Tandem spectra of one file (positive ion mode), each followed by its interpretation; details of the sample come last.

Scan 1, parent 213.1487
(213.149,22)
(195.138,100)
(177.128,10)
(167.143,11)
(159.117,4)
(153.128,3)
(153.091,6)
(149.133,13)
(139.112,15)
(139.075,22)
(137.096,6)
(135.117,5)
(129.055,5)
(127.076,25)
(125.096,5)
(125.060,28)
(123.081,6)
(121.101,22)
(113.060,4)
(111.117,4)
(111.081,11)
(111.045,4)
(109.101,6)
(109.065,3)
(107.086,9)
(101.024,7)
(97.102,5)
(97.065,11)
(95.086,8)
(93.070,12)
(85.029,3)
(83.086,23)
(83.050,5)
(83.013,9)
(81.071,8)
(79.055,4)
Ion C12H21O3+, likely [M+H]+ of C12H20O3; structure open. (p = 0.96). It comes off at 522 s.

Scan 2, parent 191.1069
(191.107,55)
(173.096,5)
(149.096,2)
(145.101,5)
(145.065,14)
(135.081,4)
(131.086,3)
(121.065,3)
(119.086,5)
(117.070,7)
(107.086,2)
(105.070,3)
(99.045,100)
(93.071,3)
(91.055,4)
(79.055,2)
Ion formula C12H15O2+; adduct and structure open. (p = 1.00). It comes off at 539 s.

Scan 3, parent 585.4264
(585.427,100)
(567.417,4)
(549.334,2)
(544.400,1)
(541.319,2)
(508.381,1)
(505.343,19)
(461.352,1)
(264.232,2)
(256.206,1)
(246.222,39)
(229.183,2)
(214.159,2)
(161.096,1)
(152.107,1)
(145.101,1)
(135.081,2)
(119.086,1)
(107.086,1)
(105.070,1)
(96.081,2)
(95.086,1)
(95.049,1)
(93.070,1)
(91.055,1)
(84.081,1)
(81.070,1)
Ion formula C35H57N2O5+; adduct and structure open. (p = 0.96). It comes off at 486 s.

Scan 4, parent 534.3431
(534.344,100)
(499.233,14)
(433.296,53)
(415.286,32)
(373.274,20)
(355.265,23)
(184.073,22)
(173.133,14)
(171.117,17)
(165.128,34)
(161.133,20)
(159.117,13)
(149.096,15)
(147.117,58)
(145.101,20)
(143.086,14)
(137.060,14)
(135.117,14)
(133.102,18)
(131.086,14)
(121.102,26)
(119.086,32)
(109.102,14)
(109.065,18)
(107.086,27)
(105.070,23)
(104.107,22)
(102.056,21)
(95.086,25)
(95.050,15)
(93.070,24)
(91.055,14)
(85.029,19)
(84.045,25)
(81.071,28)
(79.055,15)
Ion C30H48NO7+; neutral C30H47NO7, RDBE 8; structure open. It comes off at 540 s.

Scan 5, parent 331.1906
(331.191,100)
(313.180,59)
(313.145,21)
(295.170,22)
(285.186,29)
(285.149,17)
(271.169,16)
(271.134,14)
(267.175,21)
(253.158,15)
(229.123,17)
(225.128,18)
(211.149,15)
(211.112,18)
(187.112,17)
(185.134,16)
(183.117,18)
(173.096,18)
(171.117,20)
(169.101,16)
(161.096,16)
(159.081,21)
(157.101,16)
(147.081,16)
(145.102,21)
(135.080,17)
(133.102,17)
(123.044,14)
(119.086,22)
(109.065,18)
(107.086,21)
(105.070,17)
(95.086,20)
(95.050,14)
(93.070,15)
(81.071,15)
Ion formula C20H27O4+; adduct and structure open. (p = 1.00). It comes off at 501 s.

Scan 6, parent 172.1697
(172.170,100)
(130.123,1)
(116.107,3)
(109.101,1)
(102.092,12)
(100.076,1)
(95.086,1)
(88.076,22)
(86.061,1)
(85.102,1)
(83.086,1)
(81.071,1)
Ion C10H22NO+, likely [M+H]+ of C10H21NO; structure open. (p = 1.00). It comes off at 542 s.
Ranked candidates for C10H21NO [M+H]+: Decanamide, CCCCCCCCCC(N)=O 0.20; something else 0.80

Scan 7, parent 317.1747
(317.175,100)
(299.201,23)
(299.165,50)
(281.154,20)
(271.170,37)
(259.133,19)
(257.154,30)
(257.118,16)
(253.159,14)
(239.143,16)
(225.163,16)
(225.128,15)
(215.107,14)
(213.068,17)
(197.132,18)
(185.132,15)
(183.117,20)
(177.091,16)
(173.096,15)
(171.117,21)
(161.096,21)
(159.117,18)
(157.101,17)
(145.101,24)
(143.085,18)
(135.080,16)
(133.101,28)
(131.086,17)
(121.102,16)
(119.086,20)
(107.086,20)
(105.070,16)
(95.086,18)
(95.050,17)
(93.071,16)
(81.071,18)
Ion formula C19H25O4+; adduct and structure open. (p = 1.00). It comes off at 524 s.

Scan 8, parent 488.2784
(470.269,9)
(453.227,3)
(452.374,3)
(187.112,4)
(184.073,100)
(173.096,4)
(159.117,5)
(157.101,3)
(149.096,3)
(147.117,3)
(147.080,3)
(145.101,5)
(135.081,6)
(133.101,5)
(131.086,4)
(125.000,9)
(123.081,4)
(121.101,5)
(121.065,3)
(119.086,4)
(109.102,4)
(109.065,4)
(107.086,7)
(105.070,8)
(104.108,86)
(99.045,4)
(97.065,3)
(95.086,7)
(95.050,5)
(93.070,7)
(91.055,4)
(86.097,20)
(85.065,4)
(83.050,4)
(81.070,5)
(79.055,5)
lysophosphatidylcholine; LPC 16:4; C24H42NO7P; [M+H]+. It comes off at 532 s.

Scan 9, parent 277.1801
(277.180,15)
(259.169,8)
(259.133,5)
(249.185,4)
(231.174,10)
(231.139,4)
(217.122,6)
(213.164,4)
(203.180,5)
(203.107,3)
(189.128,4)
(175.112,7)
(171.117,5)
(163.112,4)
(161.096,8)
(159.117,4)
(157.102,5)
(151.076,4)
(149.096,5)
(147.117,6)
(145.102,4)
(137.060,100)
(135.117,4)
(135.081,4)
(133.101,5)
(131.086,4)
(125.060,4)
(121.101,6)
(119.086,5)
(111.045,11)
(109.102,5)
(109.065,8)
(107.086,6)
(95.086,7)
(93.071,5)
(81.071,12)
Ion formula C17H25O3+; adduct and structure open. (p = 1.00). It comes off at 533 s.

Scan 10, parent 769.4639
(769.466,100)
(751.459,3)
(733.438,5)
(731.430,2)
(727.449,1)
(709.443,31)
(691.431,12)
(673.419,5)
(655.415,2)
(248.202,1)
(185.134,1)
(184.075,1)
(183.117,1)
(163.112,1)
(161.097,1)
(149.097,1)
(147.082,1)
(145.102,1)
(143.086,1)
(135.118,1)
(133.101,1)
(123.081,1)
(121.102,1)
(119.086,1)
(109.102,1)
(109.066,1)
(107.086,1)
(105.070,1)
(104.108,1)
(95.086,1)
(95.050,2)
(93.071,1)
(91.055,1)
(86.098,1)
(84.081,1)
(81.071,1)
No confident match or formula. It comes off at 537 s.

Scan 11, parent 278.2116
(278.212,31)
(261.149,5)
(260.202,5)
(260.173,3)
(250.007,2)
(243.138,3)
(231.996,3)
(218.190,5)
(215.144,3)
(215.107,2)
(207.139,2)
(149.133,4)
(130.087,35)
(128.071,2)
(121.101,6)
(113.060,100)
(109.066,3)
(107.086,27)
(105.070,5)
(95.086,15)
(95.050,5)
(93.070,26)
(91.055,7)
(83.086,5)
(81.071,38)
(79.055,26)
Ion formula C17H28NO2+; adduct and structure open. (p = 0.99). It comes off at 501 s.

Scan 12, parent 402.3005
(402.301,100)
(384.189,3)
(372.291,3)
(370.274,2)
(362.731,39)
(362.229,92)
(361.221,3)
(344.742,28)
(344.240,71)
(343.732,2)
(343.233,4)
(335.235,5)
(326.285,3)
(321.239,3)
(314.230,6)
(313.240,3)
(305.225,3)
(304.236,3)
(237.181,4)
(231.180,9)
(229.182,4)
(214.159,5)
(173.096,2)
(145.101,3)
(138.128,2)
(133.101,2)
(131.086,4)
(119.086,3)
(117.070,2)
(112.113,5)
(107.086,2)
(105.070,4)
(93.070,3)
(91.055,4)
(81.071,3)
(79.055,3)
Unknown. It comes off at 491 s.

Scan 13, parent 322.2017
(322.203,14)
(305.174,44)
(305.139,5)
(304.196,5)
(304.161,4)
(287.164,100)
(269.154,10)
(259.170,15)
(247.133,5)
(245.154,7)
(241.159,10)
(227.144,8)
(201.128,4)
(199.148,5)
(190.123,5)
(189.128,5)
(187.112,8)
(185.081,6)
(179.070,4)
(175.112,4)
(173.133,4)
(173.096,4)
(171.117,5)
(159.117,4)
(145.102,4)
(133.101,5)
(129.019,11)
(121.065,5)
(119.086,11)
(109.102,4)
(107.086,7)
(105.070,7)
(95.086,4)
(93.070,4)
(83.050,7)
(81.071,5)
Ion C18H28NO4+, likely [M+NH4]+ of C18H24O4; structure open. (p = 0.95). It comes off at 509 s.
Ranked candidates for C18H24O4 [M+NH4]+: CC1=CC(=O)C(C)(CCC(=O)O)C2C3CC4CC12CC4(C)O3 0.14; CC(C=CC1(O)C(C)=C(C2CC2)C(=O)CC1(C)C)=CC(=O)O 0.13; C=CCC1=C(C)C(O)(C=CC(C)=CC(=O)O)C(C)(C)CC1=O 0.06; CC12CCC34CC3(CC(=O)O)C(=O)CCC4C1(C)CCC2=O 0.06; something else 0.61

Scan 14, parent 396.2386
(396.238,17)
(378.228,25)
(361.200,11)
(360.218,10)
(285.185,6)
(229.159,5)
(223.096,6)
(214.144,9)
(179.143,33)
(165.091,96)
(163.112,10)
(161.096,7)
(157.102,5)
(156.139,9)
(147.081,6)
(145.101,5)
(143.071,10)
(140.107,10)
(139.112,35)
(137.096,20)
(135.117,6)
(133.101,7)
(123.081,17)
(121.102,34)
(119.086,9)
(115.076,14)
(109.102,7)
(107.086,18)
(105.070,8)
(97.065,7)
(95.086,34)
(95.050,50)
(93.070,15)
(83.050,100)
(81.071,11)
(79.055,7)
Ion formula C21H34NO6+; adduct and structure open. (p = 1.00). It comes off at 526 s.

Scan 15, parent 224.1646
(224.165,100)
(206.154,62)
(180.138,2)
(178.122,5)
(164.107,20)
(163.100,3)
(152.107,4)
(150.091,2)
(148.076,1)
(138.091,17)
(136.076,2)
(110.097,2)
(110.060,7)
Ion formula C13H22NO2+; adduct and structure open. (p = 1.00). It comes off at 494 s.

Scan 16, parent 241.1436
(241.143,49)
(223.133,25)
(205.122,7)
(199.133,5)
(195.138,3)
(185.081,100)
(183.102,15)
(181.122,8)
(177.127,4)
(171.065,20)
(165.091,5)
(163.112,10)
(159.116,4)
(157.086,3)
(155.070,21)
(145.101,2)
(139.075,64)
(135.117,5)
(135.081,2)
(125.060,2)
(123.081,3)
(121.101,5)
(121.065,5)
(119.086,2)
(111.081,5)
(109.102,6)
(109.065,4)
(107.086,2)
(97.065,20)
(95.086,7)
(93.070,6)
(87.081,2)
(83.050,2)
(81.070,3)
Ion C13H21O4+, likely [M+H]+ of C13H20O4; structure open. (p = 0.90). It comes off at 517 s.

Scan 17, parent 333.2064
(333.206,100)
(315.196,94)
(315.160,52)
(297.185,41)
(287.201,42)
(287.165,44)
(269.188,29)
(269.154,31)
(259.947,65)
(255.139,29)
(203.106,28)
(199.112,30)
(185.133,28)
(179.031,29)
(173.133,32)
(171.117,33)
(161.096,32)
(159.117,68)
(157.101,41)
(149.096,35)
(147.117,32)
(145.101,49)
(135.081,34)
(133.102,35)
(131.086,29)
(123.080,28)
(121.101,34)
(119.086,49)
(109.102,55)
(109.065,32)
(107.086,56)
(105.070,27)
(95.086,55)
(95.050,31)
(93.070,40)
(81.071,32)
Ion formula C20H29O4+; adduct and structure open. (p = 1.00). It comes off at 528 s.

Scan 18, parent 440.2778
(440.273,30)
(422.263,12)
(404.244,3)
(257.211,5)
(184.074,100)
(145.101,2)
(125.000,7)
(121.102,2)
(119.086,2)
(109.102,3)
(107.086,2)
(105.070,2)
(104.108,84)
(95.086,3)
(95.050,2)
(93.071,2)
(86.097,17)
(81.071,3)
Lipid: LPC 12:0 (C20H42NO7P, [M+H]+). The spectrum gives chain length, not branching or attachment site. It comes off at 530 s.

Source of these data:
Source given for the study: environmental samples
Mass spectrometer: Q Exactive
Preparation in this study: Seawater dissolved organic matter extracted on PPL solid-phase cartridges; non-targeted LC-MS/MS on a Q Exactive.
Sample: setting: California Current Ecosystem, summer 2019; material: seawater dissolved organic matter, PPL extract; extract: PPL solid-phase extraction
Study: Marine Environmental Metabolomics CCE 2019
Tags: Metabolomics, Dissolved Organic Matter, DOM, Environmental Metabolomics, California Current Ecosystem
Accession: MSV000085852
